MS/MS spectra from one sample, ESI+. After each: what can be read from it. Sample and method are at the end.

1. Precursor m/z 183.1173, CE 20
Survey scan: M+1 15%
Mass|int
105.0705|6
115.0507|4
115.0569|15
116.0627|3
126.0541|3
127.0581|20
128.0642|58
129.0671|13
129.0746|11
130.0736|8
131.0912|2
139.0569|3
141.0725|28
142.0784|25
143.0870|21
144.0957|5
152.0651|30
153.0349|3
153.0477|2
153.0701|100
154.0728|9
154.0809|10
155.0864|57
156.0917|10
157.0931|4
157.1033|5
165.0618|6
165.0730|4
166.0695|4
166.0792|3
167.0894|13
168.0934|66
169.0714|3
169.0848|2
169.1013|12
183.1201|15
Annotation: Ion formula C14H15+; adduct and structure open. May be an in-source fragment. Estimated probability 0.98. It comes off at 0.4 min.
Peak formulas, by exact mass: 169.1013: C13H13+ (loss of CH2); 155.0864: C12H11+ (loss of C2H4); 153.0701: C12H9+ (loss of C2H6); 143.0870: C11H11+ (loss of C3H4); 105.0705: C8H9+ (loss of C6H6)

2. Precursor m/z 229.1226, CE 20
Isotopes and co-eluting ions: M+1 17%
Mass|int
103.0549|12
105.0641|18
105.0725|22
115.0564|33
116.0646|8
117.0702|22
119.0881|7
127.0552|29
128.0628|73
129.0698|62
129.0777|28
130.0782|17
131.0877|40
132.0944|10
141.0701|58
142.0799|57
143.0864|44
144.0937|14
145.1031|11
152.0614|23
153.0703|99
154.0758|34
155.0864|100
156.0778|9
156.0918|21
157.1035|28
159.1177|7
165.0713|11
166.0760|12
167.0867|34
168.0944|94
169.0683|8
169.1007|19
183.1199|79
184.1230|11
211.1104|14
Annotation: Ion formula C15H17O2+; adduct and structure open. Class: Prenol lipids. Estimated probability 1.00. It comes off at 0.4 min.
Peak formulas, by exact mass: 211.1104: C15H15O+ (loss of H2O); 167.0867: C13H11+ (loss of C2H6O2); 165.0713: C13H9+ (loss of C2H8O2); 159.1177: C12H15+ (loss of C3H2O2); 155.0864: C12H11+ (loss of C3H6O2); 153.0703: C12H9+ (loss of C3H8O2); 143.0864: C11H11+ (loss of C4H6O2); 141.0701: C11H9+ (loss of C4H8O2); 129.0698: C10H9+; 127.0552: C10H7+; 117.0702: C9H9+; 103.0549: C8H7+

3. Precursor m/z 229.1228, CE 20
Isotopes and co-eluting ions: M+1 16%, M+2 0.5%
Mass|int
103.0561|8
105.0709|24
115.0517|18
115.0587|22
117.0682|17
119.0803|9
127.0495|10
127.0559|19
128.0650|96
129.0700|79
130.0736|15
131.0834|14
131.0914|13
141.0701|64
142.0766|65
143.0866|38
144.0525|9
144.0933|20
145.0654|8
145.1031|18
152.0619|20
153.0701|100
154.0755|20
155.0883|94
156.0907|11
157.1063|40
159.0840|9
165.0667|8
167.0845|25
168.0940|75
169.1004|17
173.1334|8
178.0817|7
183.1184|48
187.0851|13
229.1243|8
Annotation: Ion formula C15H17O2+; adduct and structure open. Class: Prenol lipids. Estimated probability 1.00. It comes off at 0.4 min.
Peak formulas, by exact mass: 229.1243: C15H17O2+ precursor; 183.1184: C14H15+ (loss of CH2O2); 173.1334: C13H17+ (loss of C2O2); 169.1004: C13H13+ (loss of C2H4O2); 167.0845: C13H11+ (loss of C2H6O2); 153.0701: C12H9+ (loss of C3H8O2); 145.0654: C10H9O+ (loss of C5H8O); 143.0866: C11H11+ (loss of C4H6O2); 141.0701: C11H9+ (loss of C4H8O2); 129.0700: C10H9+; 127.0559: C10H7+; 117.0682: C9H9+; 105.0709: C8H9+

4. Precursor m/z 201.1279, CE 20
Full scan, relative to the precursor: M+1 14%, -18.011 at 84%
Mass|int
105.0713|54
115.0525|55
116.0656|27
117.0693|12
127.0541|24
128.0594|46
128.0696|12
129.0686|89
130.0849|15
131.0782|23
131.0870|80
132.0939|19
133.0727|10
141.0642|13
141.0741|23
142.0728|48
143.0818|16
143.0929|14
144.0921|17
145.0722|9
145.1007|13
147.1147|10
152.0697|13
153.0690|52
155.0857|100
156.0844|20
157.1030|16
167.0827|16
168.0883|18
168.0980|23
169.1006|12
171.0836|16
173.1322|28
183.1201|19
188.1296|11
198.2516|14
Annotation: Ion formula C14H17O+; adduct and structure open. Estimated probability 0.98. It comes off at 0.4 min.
Peak formulas, by exact mass: 173.1322: C13H17+ (loss of CO); 157.1030: C12H13+ (loss of C2H4O); 155.0857: C12H11+ (loss of C2H6O); 153.0690: C12H9+ (loss of C2H8O); 145.1007: C11H13+ (loss of C3H4O); 131.0870: C10H11+ (loss of C4H6O); 129.0686: C10H9+ (loss of C4H8O); 127.0541: C10H7+ (loss of C4H10O); 115.0525: C9H7+ (loss of C5H10O); 105.0713: C8H9+ (loss of C6H8O)

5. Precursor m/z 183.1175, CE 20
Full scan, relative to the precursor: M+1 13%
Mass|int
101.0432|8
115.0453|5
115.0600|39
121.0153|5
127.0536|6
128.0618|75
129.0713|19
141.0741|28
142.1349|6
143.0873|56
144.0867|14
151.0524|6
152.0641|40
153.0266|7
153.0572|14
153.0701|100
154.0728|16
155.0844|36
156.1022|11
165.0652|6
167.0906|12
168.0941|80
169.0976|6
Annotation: Ion formula C14H15+; adduct and structure open. May be an in-source fragment. Estimated probability 0.95. It comes off at 0.4 min.
Peak formulas, by exact mass: 155.0844: C12H11+ (loss of C2H4); 153.0701: C12H9+ (loss of C2H6); 143.0873: C11H11+ (loss of C3H4); 129.0713: C10H9+ (loss of C4H6); 127.0536: C10H7+ (loss of C4H8)

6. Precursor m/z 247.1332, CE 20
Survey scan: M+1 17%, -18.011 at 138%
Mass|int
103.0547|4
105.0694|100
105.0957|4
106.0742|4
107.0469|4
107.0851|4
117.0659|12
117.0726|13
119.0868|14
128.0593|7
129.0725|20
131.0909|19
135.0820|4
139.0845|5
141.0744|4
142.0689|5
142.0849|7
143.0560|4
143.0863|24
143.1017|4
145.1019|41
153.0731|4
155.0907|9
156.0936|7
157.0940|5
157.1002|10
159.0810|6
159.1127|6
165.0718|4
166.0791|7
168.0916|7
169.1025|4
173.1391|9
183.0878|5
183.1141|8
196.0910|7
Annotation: Ion formula C15H19O3+; adduct and structure open. Estimated probability 1.00. It comes off at 0.4 min.
Peak formulas, by exact mass: 169.1025: C13H13+ (loss of C2H6O3); 159.0810: C11H11O+ (loss of C4H8O2); 157.1002: C12H13+ (loss of C3H6O3); 145.1019: C11H13+; 143.0863: C11H11+; 119.0868: C9H11+; 107.0851: C8H11+; 105.0694: C8H9+
Possible structures for C15H18O3 [M+H]+ (probability): Irofulven, CC1=C(CO)C2=C(C)C3(CC3)C(C)(O)C(=O)C2=C1, p=23%; C=C1C(=O)OC2C1CCC1(C)C(=O)CC=C(C)C21, p=6%; Arglabin, C=C1C(=O)OC2C1CCC1(C)OC13CC=C(C)C23, p=5%; other, p=66%

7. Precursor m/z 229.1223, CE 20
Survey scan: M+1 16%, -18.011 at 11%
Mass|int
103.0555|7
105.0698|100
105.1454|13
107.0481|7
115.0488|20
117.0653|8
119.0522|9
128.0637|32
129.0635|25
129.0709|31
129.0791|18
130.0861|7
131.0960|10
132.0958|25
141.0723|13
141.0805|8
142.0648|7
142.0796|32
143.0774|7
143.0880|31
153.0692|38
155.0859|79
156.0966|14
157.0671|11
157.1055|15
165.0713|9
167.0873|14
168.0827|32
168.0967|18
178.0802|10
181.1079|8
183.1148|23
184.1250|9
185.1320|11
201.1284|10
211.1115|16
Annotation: Ion formula C15H17O2+; adduct and structure open. Estimated probability 0.99. It comes off at 0.5 min.
Peak formulas, by exact mass: 211.1115: C15H15O+ (loss of H2O); 201.1284: C14H17O+ (loss of CO); 185.1320: C14H17+ (loss of CO2); 183.1148: C14H15+ (loss of CH2O2); 167.0873: C13H11+ (loss of C2H6O2); 165.0713: C13H9+ (loss of C2H8O2); 155.0859: C12H11+ (loss of C3H6O2); 153.0692: C12H9+ (loss of C3H8O2); 129.0709: C10H9+; 107.0481: C7H7O+; 105.0698: C8H9+; 103.0555: C8H7+

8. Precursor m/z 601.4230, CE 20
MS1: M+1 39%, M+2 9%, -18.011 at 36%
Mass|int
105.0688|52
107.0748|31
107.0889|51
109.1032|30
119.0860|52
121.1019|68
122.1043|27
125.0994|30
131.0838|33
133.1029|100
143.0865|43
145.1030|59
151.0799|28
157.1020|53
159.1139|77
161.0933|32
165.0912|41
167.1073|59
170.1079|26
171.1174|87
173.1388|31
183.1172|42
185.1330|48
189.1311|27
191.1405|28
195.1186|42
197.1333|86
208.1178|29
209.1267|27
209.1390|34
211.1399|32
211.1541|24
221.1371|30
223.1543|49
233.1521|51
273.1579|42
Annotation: Ion formula C40H57O4+; adduct and structure open. Class: Prenol lipids. Estimated probability 1.00. It comes off at 2.5 min.
Peak formulas, by exact mass: 233.1521: C15H21O2+; 197.1333: C15H17+; 195.1186: C15H15+; 185.1330: C14H17+; 183.1172: C14H15+; 171.1174: C13H15+; 167.1073: C10H15O2+; 165.0912: C10H13O2+; 157.1020: C12H13+; 145.1030: C11H13+; 143.0865: C11H11+; 133.1029: C10H13+; 131.0838: C10H11+; 121.1019: C9H13+; 119.0860: C9H11+; 105.0688: C8H9+

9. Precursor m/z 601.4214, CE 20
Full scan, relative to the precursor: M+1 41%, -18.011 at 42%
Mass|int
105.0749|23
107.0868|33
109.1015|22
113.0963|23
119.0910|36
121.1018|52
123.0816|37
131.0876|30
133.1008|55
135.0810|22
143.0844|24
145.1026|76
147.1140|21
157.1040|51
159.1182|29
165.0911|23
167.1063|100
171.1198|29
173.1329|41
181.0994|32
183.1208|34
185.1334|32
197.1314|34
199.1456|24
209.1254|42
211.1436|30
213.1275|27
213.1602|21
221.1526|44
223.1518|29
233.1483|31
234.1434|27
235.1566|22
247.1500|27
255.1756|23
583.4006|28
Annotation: Ion formula C40H57O4+; adduct and structure open. Class: Prenol lipids. Estimated probability 1.00. It comes off at 2.5 min.
Peak formulas, by exact mass: 255.1756: C18H23O+; 247.1500: C19H19+; 221.1526: C14H21O2+; 213.1275: C15H17O+; 197.1314: C15H17+; 185.1334: C14H17+; 181.0994: C14H13+; 173.1329: C13H17+; 167.1063: C10H15O2+; 165.0911: C10H13O2+; 159.1182: C12H15+; 145.1026: C11H13+; 143.0844: C11H11+; 135.0810: C9H11O+; 133.1008: C10H13+; 123.0816: C8H11O+; 121.1018: C9H13+; 113.0963: C7H13O+; 109.1015: C8H13+; 107.0868: C8H11+

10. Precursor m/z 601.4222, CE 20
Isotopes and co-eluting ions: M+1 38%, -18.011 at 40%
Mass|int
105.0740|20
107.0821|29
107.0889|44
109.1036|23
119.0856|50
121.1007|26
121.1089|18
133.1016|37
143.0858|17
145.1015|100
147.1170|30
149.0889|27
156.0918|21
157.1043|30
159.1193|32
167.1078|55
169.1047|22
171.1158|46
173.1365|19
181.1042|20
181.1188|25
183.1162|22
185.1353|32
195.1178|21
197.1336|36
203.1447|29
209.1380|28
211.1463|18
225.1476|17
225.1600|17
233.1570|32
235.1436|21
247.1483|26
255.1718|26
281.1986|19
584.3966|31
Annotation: Ion formula C40H57O4+; adduct and structure open. Class: Prenol lipids. Estimated probability 0.97. It comes off at 2.5 min.
Peak formulas, by exact mass: 255.1718: C18H23O+; 247.1483: C19H19+; 225.1476: C13H21O3+; 211.1463: C16H19+; 203.1447: C14H19O+; 197.1336: C15H17+; 195.1178: C15H15+; 183.1162: C14H15+; 171.1158: C13H15+; 167.1078: C10H15O2+; 147.1170: C11H15+; 145.1015: C11H13+; 143.0858: C11H11+; 133.1016: C10H13+; 121.1007: C9H13+; 119.0856: C9H11+

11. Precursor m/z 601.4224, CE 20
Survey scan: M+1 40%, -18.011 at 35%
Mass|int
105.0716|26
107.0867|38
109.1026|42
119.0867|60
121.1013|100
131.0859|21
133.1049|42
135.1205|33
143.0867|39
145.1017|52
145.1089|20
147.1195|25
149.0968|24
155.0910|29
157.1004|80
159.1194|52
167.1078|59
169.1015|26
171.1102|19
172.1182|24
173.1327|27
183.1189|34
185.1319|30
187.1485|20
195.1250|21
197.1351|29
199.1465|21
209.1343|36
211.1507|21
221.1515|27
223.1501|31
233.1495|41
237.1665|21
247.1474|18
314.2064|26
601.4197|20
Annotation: Ion formula C40H57O4+; adduct and structure open. Class: Prenol lipids. Estimated probability 1.00. It comes off at 2.5 min.
Peak formulas, by exact mass: 601.4197: C40H57O4+ precursor; 247.1474: C19H19+; 237.1665: C18H21+; 223.1501: C17H19+; 221.1515: C14H21O2+; 209.1343: C16H17+; 199.1465: C15H19+; 187.1485: C14H19+; 185.1319: C14H17+; 183.1189: C14H15+; 173.1327: C13H17+; 169.1015: C13H13+; 167.1078: C10H15O2+; 157.1004: C12H13+; 149.0968: C10H13O+; 145.1017: C11H13+; 143.0867: C11H11+; 131.0859: C10H11+; 121.1013: C9H13+; 119.0867: C9H11+; 109.1026: C8H13+; 107.0867: C8H11+; 105.0716: C8H9+

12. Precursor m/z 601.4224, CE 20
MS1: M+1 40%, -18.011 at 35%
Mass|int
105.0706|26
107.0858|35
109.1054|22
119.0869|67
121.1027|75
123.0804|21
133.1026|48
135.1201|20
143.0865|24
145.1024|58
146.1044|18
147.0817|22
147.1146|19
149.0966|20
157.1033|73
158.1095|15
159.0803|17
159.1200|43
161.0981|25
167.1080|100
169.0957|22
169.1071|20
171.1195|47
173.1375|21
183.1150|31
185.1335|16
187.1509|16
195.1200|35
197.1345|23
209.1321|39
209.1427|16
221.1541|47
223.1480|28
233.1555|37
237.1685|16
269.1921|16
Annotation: Ion formula C40H57O4+; adduct and structure open. Class: Prenol lipids. Estimated probability 1.00. It comes off at 2.5 min.
Peak formulas, by exact mass: 269.1921: C19H25O+; 233.1555: C15H21O2+; 223.1480: C17H19+; 221.1541: C14H21O2+; 209.1321: C16H17+; 197.1345: C15H17+; 185.1335: C14H17+; 183.1150: C14H15+; 167.1080: C10H15O2+; 159.0803: C11H11O+; 149.0966: C10H13O+; 147.0817: C10H11O+; 145.1024: C11H13+; 143.0865: C11H11+; 133.1026: C10H13+; 123.0804: C8H11O+; 121.1027: C9H13+; 119.0869: C9H11+; 107.0858: C8H11+; 105.0706: C8H9+

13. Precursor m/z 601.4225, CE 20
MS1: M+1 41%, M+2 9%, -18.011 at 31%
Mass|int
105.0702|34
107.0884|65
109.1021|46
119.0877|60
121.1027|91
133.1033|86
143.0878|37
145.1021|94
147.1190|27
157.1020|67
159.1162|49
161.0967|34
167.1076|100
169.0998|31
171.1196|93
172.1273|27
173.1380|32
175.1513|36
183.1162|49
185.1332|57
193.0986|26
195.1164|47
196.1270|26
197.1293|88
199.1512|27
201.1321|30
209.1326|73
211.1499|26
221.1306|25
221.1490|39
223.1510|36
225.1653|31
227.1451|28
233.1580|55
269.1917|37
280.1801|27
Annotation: Ion formula C40H57O4+; adduct and structure open. Class: Prenol lipids. Estimated probability 1.00. It comes off at 2.6 min.
Peak formulas, by exact mass: 269.1917: C19H25O+; 227.1451: C16H19O+; 225.1653: C17H21+; 221.1306: C17H17+; 211.1499: C16H19+; 209.1326: C16H17+; 195.1164: C15H15+; 185.1332: C14H17+; 183.1162: C14H15+; 169.0998: C13H13+; 167.1076: C10H15O2+; 161.0967: C11H13O+; 159.1162: C12H15+; 157.1020: C12H13+; 145.1021: C11H13+; 121.1027: C9H13+; 109.1021: C8H13+; 105.0702: C8H9+

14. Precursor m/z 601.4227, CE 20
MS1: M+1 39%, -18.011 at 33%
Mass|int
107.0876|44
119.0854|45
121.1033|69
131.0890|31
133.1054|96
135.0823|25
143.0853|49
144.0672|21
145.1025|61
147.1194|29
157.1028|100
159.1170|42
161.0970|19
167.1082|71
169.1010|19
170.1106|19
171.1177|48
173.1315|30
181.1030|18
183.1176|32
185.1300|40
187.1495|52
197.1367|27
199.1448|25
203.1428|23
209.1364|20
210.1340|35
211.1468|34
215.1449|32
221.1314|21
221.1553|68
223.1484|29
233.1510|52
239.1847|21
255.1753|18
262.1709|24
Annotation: Ion formula C40H57O4+; adduct and structure open. Class: Prenol lipids. Estimated probability 1.00. It comes off at 2.6 min.
Peak formulas, by exact mass: 255.1753: C18H23O+; 233.1510: C15H21O2+; 223.1484: C17H19+; 221.1553: C14H21O2+; 221.1314: C17H17+; 215.1449: C15H19O+; 211.1468: C16H19+; 203.1428: C14H19O+; 187.1495: C14H19+; 183.1176: C14H15+; 181.1030: C14H13+; 173.1315: C13H17+; 171.1177: C13H15+; 169.1010: C13H13+; 167.1082: C10H15O2+; 161.0970: C11H13O+; 159.1170: C12H15+; 157.1028: C12H13+; 145.1025: C11H13+; 143.0853: C11H11+; 119.0854: C9H11+

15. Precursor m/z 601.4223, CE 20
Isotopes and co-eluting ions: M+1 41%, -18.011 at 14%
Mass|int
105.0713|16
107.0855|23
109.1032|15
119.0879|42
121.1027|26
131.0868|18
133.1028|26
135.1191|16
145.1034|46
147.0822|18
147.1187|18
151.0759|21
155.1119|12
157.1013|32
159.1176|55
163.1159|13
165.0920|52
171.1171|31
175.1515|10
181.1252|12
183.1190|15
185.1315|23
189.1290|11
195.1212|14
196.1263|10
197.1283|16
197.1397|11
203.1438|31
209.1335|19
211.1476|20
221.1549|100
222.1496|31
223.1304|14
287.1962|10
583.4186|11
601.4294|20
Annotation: Ion formula C40H57O4+; adduct and structure open. Class: Prenol lipids. Estimated probability 1.00. It comes off at 2.7 min.
Peak formulas, by exact mass: 601.4294: C40H57O4+ precursor; 583.4186: C40H55O3+ (loss of H2O); 223.1304: C13H19O3+; 221.1549: C14H21O2+; 211.1476: C16H19+; 209.1335: C16H17+; 203.1438: C14H19O+; 189.1290: C13H17O+; 185.1315: C14H17+; 171.1171: C13H15+; 165.0920: C10H13O2+; 159.1176: C12H15+; 157.1013: C12H13+; 151.0759: C9H11O2+; 147.0822: C10H11O+; 133.1028: C10H13+; 131.0868: C10H11+; 121.1027: C9H13+; 107.0855: C8H11+; 105.0713: C8H9+

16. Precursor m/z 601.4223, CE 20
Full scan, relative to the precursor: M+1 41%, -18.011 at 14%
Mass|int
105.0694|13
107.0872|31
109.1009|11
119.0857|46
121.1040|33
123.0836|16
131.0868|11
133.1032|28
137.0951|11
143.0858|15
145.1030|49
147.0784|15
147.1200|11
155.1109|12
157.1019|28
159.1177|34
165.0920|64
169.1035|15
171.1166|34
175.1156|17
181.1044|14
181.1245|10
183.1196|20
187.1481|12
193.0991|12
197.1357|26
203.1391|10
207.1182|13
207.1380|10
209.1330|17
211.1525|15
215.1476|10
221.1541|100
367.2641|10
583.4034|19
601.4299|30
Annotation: Ion formula C40H57O4+; adduct and structure open. Class: Prenol lipids. Estimated probability 1.00. It comes off at 2.7 min.
Peak formulas, by exact mass: 601.4299: C40H57O4+ precursor; 367.2641: C25H35O2+; 221.1541: C14H21O2+; 209.1330: C16H17+; 207.1380: C13H19O2+; 207.1182: C16H15+; 193.0991: C15H13+; 187.1481: C14H19+; 171.1166: C13H15+; 165.0920: C10H13O2+; 159.1177: C12H15+; 157.1019: C12H13+; 145.1030: C11H13+; 143.0858: C11H11+; 137.0951: C9H13O+; 131.0868: C10H11+; 119.0857: C9H11+; 109.1009: C8H13+; 107.0872: C8H11+; 105.0694: C8H9+

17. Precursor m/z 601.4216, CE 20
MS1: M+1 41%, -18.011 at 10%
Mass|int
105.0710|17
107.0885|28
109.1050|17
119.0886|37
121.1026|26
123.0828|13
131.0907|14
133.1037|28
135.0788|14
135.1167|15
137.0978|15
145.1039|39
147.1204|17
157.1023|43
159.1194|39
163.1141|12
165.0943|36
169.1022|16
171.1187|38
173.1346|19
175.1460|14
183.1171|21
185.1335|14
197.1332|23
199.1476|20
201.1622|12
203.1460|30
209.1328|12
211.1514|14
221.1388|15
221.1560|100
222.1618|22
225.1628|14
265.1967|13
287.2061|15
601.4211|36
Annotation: Ion formula C40H57O4+; adduct and structure open. Class: Prenol lipids. Estimated probability 0.99. It comes off at 2.7 min.
Peak formulas, by exact mass: 601.4211: C40H57O4+ precursor; 265.1967: C20H25+; 225.1628: C17H21+; 221.1560: C14H21O2+; 209.1328: C16H17+; 201.1622: C15H21+; 199.1476: C15H19+; 197.1332: C15H17+; 185.1335: C14H17+; 183.1171: C14H15+; 171.1187: C13H15+; 169.1022: C13H13+; 157.1023: C12H13+; 137.0978: C9H13O+; 135.1167: C10H15+; 135.0788: C9H11O+; 121.1026: C9H13+; 105.0710: C8H9+

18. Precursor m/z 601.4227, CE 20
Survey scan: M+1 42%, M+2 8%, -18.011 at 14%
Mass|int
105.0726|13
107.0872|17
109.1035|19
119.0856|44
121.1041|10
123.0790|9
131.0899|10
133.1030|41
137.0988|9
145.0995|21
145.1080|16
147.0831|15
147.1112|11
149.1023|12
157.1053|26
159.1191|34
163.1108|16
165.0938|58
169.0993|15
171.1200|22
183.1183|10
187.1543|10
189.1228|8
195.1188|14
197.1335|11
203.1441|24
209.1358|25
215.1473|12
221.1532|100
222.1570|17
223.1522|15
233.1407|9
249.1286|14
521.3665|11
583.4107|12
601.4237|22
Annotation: Ion formula C40H57O4+; adduct and structure open. Class: Prenol lipids. Estimated probability 1.00. It comes off at 2.8 min.
Peak formulas, by exact mass: 601.4237: C40H57O4+ precursor; 583.4107: C40H55O3+ (loss of H2O); 521.3665: C34H49O4+ (loss of C6H8); 249.1286: C18H17O+; 221.1532: C14H21O2+; 203.1441: C14H19O+; 197.1335: C15H17+; 195.1188: C15H15+; 183.1183: C14H15+; 169.0993: C13H13+; 163.1108: C11H15O+; 145.0995: C11H13+; 133.1030: C10H13+; 123.0790: C8H11O+; 119.0856: C9H11+; 107.0872: C8H11+

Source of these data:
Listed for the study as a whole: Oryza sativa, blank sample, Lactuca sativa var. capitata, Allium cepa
Instrument: Waters Xevo G2 Q-Tof
This injection: organism: Arctium lappa; tissue: leaf, stem; cultivar: Yanagawarisou
Data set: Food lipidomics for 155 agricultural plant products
